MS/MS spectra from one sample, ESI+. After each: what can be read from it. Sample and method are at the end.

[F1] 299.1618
[57.0703:1.000] "C4H9+"
[199.0728:0.705] "C6H16O5P+"
[101.0961:0.562] "C6H13O+"
[55.0547:0.419] "C4H7+"
[83.0856:0.342] "C6H11+"
[98.9841:0.186] "H4O4P+"
[299.1622:0.159] "C12H28O6P+ (precursor)"
[143.0103:0.149] "C2H8O5P+"
[59.0496:0.086] "C3H7O+"
[124.9997:0.074]
ID: Bis(2-butoxyethyl) hydrogen phosphate, C12H27O6P, [M+H]+, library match (level 2). SMILES OP(=O)(OCCOCCCC)OCCOCCCC. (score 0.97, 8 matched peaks). Elutes at 393 s.

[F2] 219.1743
[219.1743:1.000] "C15H23O+ (precursor)"
[57.0703:0.206] "C4H9+"
[121.1007:0.173] "C9H13+"
[135.1162:0.086] "C10H15+"
[95.0855:0.086] "C7H11+"
[107.0852:0.075] "C8H11+"
[163.1112:0.074] "C11H15O+"
[163.1480:0.072] "C12H19+"
[79.0544:0.068] "C6H7+"
[81.0703:0.065] "C6H9+"
[109.1011:0.062] "C8H13+"
[145.1007:0.060] "C11H13+"
[87.0442:0.053]
[93.0694:0.051] "C7H9+"
[94.9654:0.050]
[81.9328:0.049]
ID: Ion formula C15H23O+; adduct and structure open. (p = 1.00). Elutes at 397 s.

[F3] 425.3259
[67.0546:1.000] "C5H7+"
[425.3271:0.519] "C25H45O5+ (precursor)"
[57.0704:0.349] "C4H9+"
[85.0649:0.305] "C5H9O+"
[71.0858:0.296] "C5H11+"
[95.0855:0.291] "C7H11+"
[113.0597:0.205] "C6H9O2+"
[109.1012:0.205] "C8H13+"
[83.0856:0.190] "C6H11+"
[81.0701:0.189] "C6H9+"
[85.1012:0.186] "C6H13+"
[131.0703:0.156] "C6H11O3+"
[95.0490:0.129] "C6H7O+"
[69.0702:0.095] "C5H9+"
[97.1014:0.078] "C7H13+"
[239.2365:0.071] "C16H31O+"
[123.1167:0.061] "C9H15+"
[55.0548:0.051] "C4H7+"
[137.1324:0.039]
[121.1012:0.036]
[151.1478:0.036]
[145.1007:0.031]
[107.0856:0.030]
[61.9119:0.023]
[314.3394:0.022]
[254.2532:0.021]
[351.9413:0.020]
ID: Ion formula C25H45O5+; adduct and structure open. (p = 0.99). Elutes at 407 s.

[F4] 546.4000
[89.0597:1.000]
[133.0859:0.633]
[71.0858:0.436] "C5H11+"
[121.0648:0.332] "C8H9O+"
[291.2319:0.320] "C19H31O2+"
[85.1012:0.268] "C6H13+"
[247.2054:0.241] "C17H27O+"
[165.0908:0.216] "C10H13O2+"
[57.0704:0.191] "C4H9+"
[177.1120:0.179]
[144.0656:0.175]
[190.0713:0.173] "C7H12NO5+"
[134.0810:0.126]
[403.2325:0.124] "C20H35O8+"
[130.0497:0.109]
[147.0801:0.106] "C10H11O+"
[87.0441:0.092] "C4H7O2+"
[209.1176:0.081] "C12H17O3+"
[74.0603:0.070]
[335.2591:0.051]
[116.0704:0.044]
[149.0958:0.039]
[163.1121:0.037]
[529.3719:0.037]
[93.0700:0.034]
[315.1803:0.030]
[119.0856:0.027]
[56.0497:0.027]
ID: Ion formula C29H56NO8+; adduct and structure open. Class: Benzene and substituted derivatives. (p = 1.00). Elutes at 414 s.

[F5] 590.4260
[89.0598:1.000]
[133.0859:0.714]
[71.0858:0.421] "C5H11+"
[85.1014:0.280] "C6H13+"
[121.0649:0.248] "C8H9O+"
[291.2321:0.236] "C19H31O2+"
[247.2058:0.197] "C17H27O+"
[177.1121:0.186]
[165.0912:0.184] "C10H13O2+"
[57.0704:0.145] "C4H9+"
[87.0442:0.132] "C4H7O2+"
[147.0806:0.098] "C10H11O+"
[149.0964:0.090] "C10H13O+"
[163.1120:0.062] "C11H15O+"
[335.2583:0.061]
[135.0809:0.055] "C9H11O+"
[131.0698:0.043] "C6H11O3+"
[175.0969:0.035]
[107.0704:0.031]
[222.8012:0.029]
ID: Likely formula C31H56O9 ([M+NH4]+, ion C31H60NO9+). Class: Phenol ethers. (p = 0.98). Elutes at 414 s.
Chance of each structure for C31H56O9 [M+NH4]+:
- CCCCCCCCCc1ccc(OCCOCCOCCOCCOCCOCCOCCOCCO)cc1, p=0.42
- CCCCCCC(C)(C)c1ccc(OCCOCCOCCOCCOCCOCCOCCOCCO)cc1, p=0.07
- CCC(C)CCC(CC)c1ccc(OCCOCCOCCOCCOCCOCCOCCOCCO)cc1, p=0.03
- something else, p=0.48

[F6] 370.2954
[227.1279:1.000] "C12H19O4+"
[121.0648:0.785] "C8H9O+"
[165.0911:0.693] "C10H13O2+"
[71.0858:0.531] "C5H11+"
[89.0599:0.424]
[85.1013:0.328] "C6H13+"
[57.0703:0.283] "C4H9+"
[133.0859:0.227]
[139.0756:0.090] "C8H11O2+"
[93.0700:0.073] "C7H9+"
[183.1012:0.051] "C10H15O3+"
[209.1183:0.049]
[147.0797:0.036]
[95.0501:0.035]
[98.9282:0.032]
[333.8704:0.031]
[69.0701:0.030]
ID: Likely formula C21H36O4 ([M+NH4]+, ion C21H40NO4+). (p = 0.97). Elutes at 417 s.
Chance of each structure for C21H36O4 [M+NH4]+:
- CCCCCCC(C)(C)c1ccc(OCCOCCOCCO)cc1, p=0.29
- something else, p=0.71

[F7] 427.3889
[324.3263:1.000] "C21H42NO+"
[95.0854:0.127] "C7H11+"
[107.0855:0.113] "C8H11+"
[81.0701:0.111] "C6H9+"
[69.0702:0.090] "C5H9+"
[109.1013:0.086] "C8H13+"
[57.0704:0.065] "C4H9+"
[156.8099:0.050]
[145.1008:0.050] "C11H13+"
[358.9783:0.047]
ID: Likely formula C25H50N2O3 ([M+H]+, ion C25H51N2O3+). (p = 0.79). Elutes at 420 s.
Chance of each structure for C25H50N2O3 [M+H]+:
- carboxymethyl-dimethyl-[3-(octadecanoylamino)propyl]azanium, CCCCCCCCCCCCCCCCCC(=O)NCCC[N+](C)(C)CC(=O)[O-], p=0.53
- CC(C)CCCCCCCCCCCCCCC(=O)NCCC[N+](C)(C)CC(=O)[O-], p=0.03
- something else, p=0.44

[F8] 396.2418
[120.9953:1.000] "C3H5O3S+"
[193.0162:0.215] "C6H9O5S+"
[102.9847:0.203] "C3H3O2S+"
[71.0856:0.088] "C5H11+"
[211.0275:0.086] "C6H11O6S+"
[336.3054:0.069]
[235.1527:0.058]
[263.2379:0.058]
[165.9487:0.057]
[271.1613:0.057]
[384.3796:0.053]
[57.0703:0.051] "C4H9+"
ID: Likely formula C18H34O6S ([M+NH4]+, ion C18H38NO6S+). (p = 0.94). Elutes at 424 s.
Chance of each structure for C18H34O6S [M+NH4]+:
- CCCCCCCCCCCCOC(=O)CCS(=O)(=O)CCC(=O)O (in silico), p=0.17
- something else, p=0.83

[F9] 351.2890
[333.2787:1.000] "C22H37O2+"
[305.2838:0.470] "C21H37O+"
[95.0856:0.163] "C7H11+"
[81.0701:0.135] "C6H9+"
[109.1011:0.134] "C8H13+"
[165.1269:0.088] "C11H17O+"
[97.1011:0.085] "C7H13+"
[107.0856:0.080] "C8H11+"
[351.2857:0.075] "C22H39O3+ (precursor)"
[287.2745:0.075]
[179.1429:0.074]
[133.1013:0.069] "C10H13+"
[67.0546:0.066] "C5H7+"
[57.0703:0.066] "C4H9+"
[121.1010:0.066] "C9H13+"
[83.0856:0.065] "C6H11+"
[123.1165:0.062] "C9H15+"
[193.1585:0.059]
[333.3187:0.055]
[149.1321:0.051] "C11H17+"
[207.1734:0.049] "C14H23O+"
[69.0701:0.048] "C5H9+"
[119.0852:0.046] "C9H11+"
[163.1484:0.044] "C12H19+"
[123.0799:0.043]
[161.1324:0.042] "C12H17+"
[147.1175:0.042] "C11H15+"
[93.0700:0.042] "C7H9+"
ID: Level 3: related to the [M+H-2H2O]+ ion of bempedoic acid, CC(C)(CCCCCC(O)CCCCCC(C)(C)C(=O)O)C(=O)O, with +C3H6 (+42.0470 Da). (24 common, 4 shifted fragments) Ion formula C22H39O3+. Reads as C3H6 more (longer chain). The link is tentative. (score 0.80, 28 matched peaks). Elutes at 445 s.

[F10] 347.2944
[347.2942:1.000] "C23H39O2+ (precursor)"
[121.1011:0.554] "C9H13+"
[95.0854:0.522] "C7H11+"
[135.1166:0.469] "C10H15+"
[81.0699:0.463] "C6H9+"
[107.0852:0.374] "C8H11+"
[93.0699:0.332] "C7H9+"
[149.1325:0.291] "C11H17+"
[319.2994:0.260] "C22H39O+"
[79.0544:0.254] "C6H7+"
[109.1011:0.250] "C8H13+"
[67.0545:0.242] "C5H7+"
[133.1008:0.193] "C10H13+"
[83.0855:0.185] "C6H11+"
[69.0700:0.178] "C5H9+"
[97.1011:0.162] "C7H13+"
[147.1167:0.162] "C11H15+"
[163.1476:0.150] "C12H19+"
[329.2828:0.125] "C23H37O+"
[119.0856:0.124] "C9H11+"
[123.1166:0.122] "C9H15+"
[111.0807:0.120] "C7H11O+"
[57.0704:0.110] "C4H9+"
[55.0546:0.105] "C4H7+"
[177.1637:0.084] "C13H21+"
[159.1174:0.078] "C12H15+"
[161.1323:0.073] "C12H17+"
[151.1122:0.064] "C10H15O+"
ID: Ion formula C23H39O2+; adduct and structure open. (p = 0.99). Elutes at 447 s.

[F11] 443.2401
[443.2396:1.000] "C24H36NaO6+ (precursor)"
[331.1144:0.188] "C16H20NaO6+"
[183.0992:0.126] "C8H16NaO3+"
[81.0698:0.063] "C6H9+"
[287.1606:0.054]
[107.0851:0.048] "C8H11+"
[109.1012:0.042] "C8H13+"
[92.1233:0.039]
[69.0706:0.039] "C5H9+"
[56.9878:0.037]
ID: Likely formula C24H36O6 ([M+Na]+, ion C24H36NaO6+). (p = 0.94). Elutes at 449 s.

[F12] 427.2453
[427.2455:1.000] "C24H36NaO5+ (precursor)"
[167.1041:0.208] "C8H16NaO2+"
[315.1201:0.144] "C16H20NaO5+"
[301.1405:0.104] "C16H22NaO4+"
[189.0157:0.085] "C8H6NaO4+"
[359.2537:0.039]
[171.0056:0.035]
[69.0702:0.029] "C5H9+"
[109.1015:0.028] "C8H13+"
[81.0697:0.026] "C6H9+"
[77.0876:0.019]
[136.9169:0.019]
ID: Likely formula C24H36O5 ([M+Na]+, ion C24H36NaO5+). (p = 0.97). Elutes at 465 s.
Chance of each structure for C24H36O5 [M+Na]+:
- CCCCC(CC)COC(=O)c1ccccc1C(=O)OCC(CC)CCC(C)=O (in silico), p=0.08
- 2-O-octanoyl 1-O-octyl benzene-1,2-dicarboxylate, CCCCCCCCOC(=O)c1ccccc1C(=O)OC(=O)CCCCCCC, p=0.05
- something else, p=0.87

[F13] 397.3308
[83.0858:1.000] "C6H11+"
[97.1011:0.928] "C7H13+"
[95.0854:0.905] "C7H11+"
[71.0858:0.849] "C5H11+"
[81.0700:0.676] "C6H9+"
[69.0702:0.668] "C5H9+"
[361.3084:0.667]
[147.1170:0.653] "C11H15+"
[109.1011:0.620] "C8H13+"
[55.0547:0.554] "C4H7+"
[149.1331:0.508] "C11H17+"
[67.0544:0.397] "C5H7+"
ID: Ion formula C24H45O4+; adduct and structure open. (p = 1.00). Elutes at 468 s.

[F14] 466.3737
[103.0389:1.000] "C4H7O3+"
[103.0753:0.650] "C5H11O2+"
[89.0597:0.455]
[71.0858:0.325] "C5H11+"
[57.0704:0.324] "C4H9+"
[59.0496:0.265] "C3H7O+"
[85.1014:0.220] "C6H13+"
[133.0858:0.191]
[87.0441:0.185] "C4H7O2+"
[121.0859:0.160] "C5H13O3+"
[207.1224:0.151] "C9H19O5+"
[131.0703:0.129] "C6H11O3+"
[147.0653:0.104] "C6H11O4+"
[253.1284:0.091] "C10H21O7+"
[235.1181:0.058] "C10H19O6+"
[147.1020:0.056] "C7H15O3+"
[107.0703:0.046] "C4H11O3+"
[449.3473:0.042] "C24H49O7+"
[97.1012:0.042] "C7H13+"
[73.0651:0.039]
[83.0856:0.038]
[163.0963:0.032]
[99.1172:0.030]
[69.0701:0.028]
[151.0960:0.025]
[117.0907:0.023]
[113.1326:0.021]
[285.2777:0.021]
ID: Best ion formula, uncertain: C24H52NO7+. (p = 0.52). Elutes at 472 s.
Chance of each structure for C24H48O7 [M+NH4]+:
- CCCCCCCCCCCCCCOCCOCCOCCOCCOCC(=O)O, p=0.31
- something else, p=0.69

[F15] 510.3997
[103.0390:1.000] "C4H7O3+"
[89.0598:0.526] "C4H9O2+"
[71.0858:0.340] "C5H11+"
[103.0753:0.247] "C5H11O2+"
[57.0703:0.224] "C4H9+"
[59.0496:0.219] "C3H7O+"
[85.1013:0.207] "C6H13+"
[133.0858:0.185] "C6H13O3+"
[147.1015:0.177] "C7H15O3+"
[87.0442:0.176] "C4H7O2+"
[147.0649:0.101] "C6H11O4+"
[177.1115:0.088] "C8H17O4+"
[297.1537:0.085] "C12H25O8+"
[131.0703:0.070] "C6H11O3+"
[285.2795:0.065] "C18H37O2+"
[163.0964:0.059] "C7H15O4+"
[97.1011:0.057] "C7H13+"
[107.0705:0.050] "C4H11O3+"
[73.0651:0.050] "C4H9O+"
[83.0856:0.048] "C6H11+"
[165.1105:0.040]
[296.2982:0.039]
[251.1494:0.038]
[99.1172:0.032]
[248.2475:0.032]
[506.9590:0.030]
[147.8544:0.029]
[112.8461:0.027]
ID: Likely formula C26H52O8 ([M+NH4]+, ion C26H56NO8+). (p = 0.91). Elutes at 473 s.
Chance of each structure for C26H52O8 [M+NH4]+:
- CCCCCCCCCCCCCCOCCOCCOCCOCCOCCOCC(=O)O, p=0.13
- something else, p=0.87

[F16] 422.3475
[163.0965:1.000] "C7H15O4+"
[103.0390:0.976] "C4H7O3+"
[87.0441:0.766] "C4H7O2+"
[59.0496:0.587] "C3H7O+"
[89.0598:0.542]
[103.0753:0.439] "C5H11O2+"
[147.1015:0.435] "C7H15O3+"
[71.0858:0.421] "C5H11+"
[57.0704:0.368] "C4H9+"
[209.1019:0.329] "C8H17O6+"
[85.1013:0.273] "C6H13+"
[77.0599:0.234] "C3H9O2+"
[191.0911:0.192] "C8H15O5+"
[107.0703:0.098] "C4H11O3+"
[285.2783:0.082] "C18H37O2+"
[405.3212:0.059] "C22H45O6+"
[131.0703:0.058] "C6H11O3+"
[69.0703:0.048] "C5H9+"
[97.1015:0.038]
[133.0861:0.038]
[147.0653:0.029]
[73.0650:0.026]
[83.0854:0.025]
[141.1651:0.021]
[158.9925:0.020]
ID: Likely formula C22H44O6 ([M+NH4]+, ion C22H48NO6+). (p = 0.96). Elutes at 475 s.
Chance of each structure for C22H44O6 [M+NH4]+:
- 2-[2-[2-(2-tetradecoxyethoxy)ethoxy]ethoxy]acetic acid, CCCCCCCCCCCCCCOCCOCCOCCOCC(=O)O, p=0.18
- something else, p=0.82

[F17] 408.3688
[89.0598:1.000]
[195.1227:0.470] "C8H19O5+"
[133.0859:0.380]
[57.0704:0.302] "C4H9+"
[85.1012:0.232] "C6H13+"
[71.0858:0.209] "C5H11+"
[391.3420:0.127] "C22H47O5+"
[151.0966:0.077] "C6H15O4+"
[107.0702:0.057] "C4H11O3+"
[340.9940:0.056]
[177.1124:0.054]
[277.2646:0.046]
ID: Likely formula C22H46O5 ([M+NH4]+, ion C22H50NO5+). Class: Organooxygen compounds. (p = 0.97). Elutes at 478 s.
Chance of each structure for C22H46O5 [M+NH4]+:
- 2-[2-[2-(2-tetradecoxyethoxy)ethoxy]ethoxy]ethanol, CCCCCCCCCCCCCCOCCOCCOCCOCCO, p=0.54
- something else, p=0.46

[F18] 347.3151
[89.0598:1.000]
[57.0703:0.259] "C4H9+"
[71.0859:0.250] "C5H11+"
[151.0964:0.227] "C6H15O4+"
[133.0856:0.156]
[85.1012:0.154] "C6H13+"
[107.0702:0.076] "C4H11O3+"
[95.0854:0.057] "C7H11+"
[69.0701:0.055] "C5H9+"
[109.1008:0.031]
[81.0700:0.030]
[123.1166:0.029]
[83.0854:0.026]
[208.1751:0.025]
[97.1008:0.024]
[191.9683:0.023]
ID: Likely formula C20H42O4 ([M+H]+, ion C20H43O4+). (p = 0.98). Elutes at 480 s.
Chance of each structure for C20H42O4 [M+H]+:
- 2-[2-(2-tetradecoxyethoxy)ethoxy]ethanol, CCCCCCCCCCCCCCOCCOCCOCCO, p=0.52
- something else, p=0.48

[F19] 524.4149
[103.0389:1.000] "C4H7O3+"
[89.0598:0.391]
[71.0858:0.248] "C5H11+"
[85.1012:0.240] "C6H13+"
[57.0703:0.224] "C4H9+"
[103.0752:0.219] "C5H11O2+"
[59.0496:0.201] "C3H7O+"
[87.0440:0.166] "C4H7O2+"
[133.0857:0.147]
[131.0703:0.103] "C6H11O3+"
[297.1535:0.097] "C12H25O8+"
[147.1016:0.080] "C7H15O3+"
[147.0650:0.075] "C6H11O4+"
[69.0703:0.048] "C5H9+"
[170.0816:0.044] "C8H12NO3+"
[175.0970:0.042] "C8H15O4+"
[163.0974:0.041] "C7H15O4+"
[248.7264:0.040]
[440.4023:0.039]
[489.7532:0.039]
[97.1012:0.039]
[111.1165:0.036]
[227.1562:0.036]
[55.0550:0.030]
ID: Likely formula C27H54O8 ([M+NH4]+, ion C27H58NO8+). Class: Carboxylic acids and derivatives. (p = 0.99). Elutes at 492 s.
Chance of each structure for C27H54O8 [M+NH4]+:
- CCCCCCCCCCCCCCCOCCOCCOCCOCCOCCOCC(=O)O, p=0.24
- something else, p=0.76

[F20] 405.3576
[89.0597:1.000]
[195.1228:0.374] "C8H19O5+"
[133.0856:0.357]
[71.0858:0.208] "C5H11+"
[64.9777:0.206]
[200.9520:0.173]
[57.0703:0.171] "C4H9+"
[85.1010:0.130] "C6H13+"
[177.1123:0.083]
[402.7380:0.075]
[88.9184:0.073]
[111.1163:0.068] "C8H15+"
[151.0963:0.066] "C6H15O4+"
[136.8230:0.059]
[68.9275:0.058]
[80.0206:0.058]
ID: Likely formula C23H48O5 ([M+H]+, ion C23H49O5+). (p = 0.95). Elutes at 500 s.
Chance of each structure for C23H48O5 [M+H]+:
- 2-[2-[2-(2-pentadecoxyethoxy)ethoxy]ethoxy]ethanol, CCCCCCCCCCCCCCCOCCOCCOCCOCCO, p=0.30
- CC(C)CCCC(C)CCCC(C)CCOCCOCCOCCOCCO, p=0.04
- something else, p=0.66

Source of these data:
Source given for the study: environmental samples
Mass spectrometer: Q Exactive
Method: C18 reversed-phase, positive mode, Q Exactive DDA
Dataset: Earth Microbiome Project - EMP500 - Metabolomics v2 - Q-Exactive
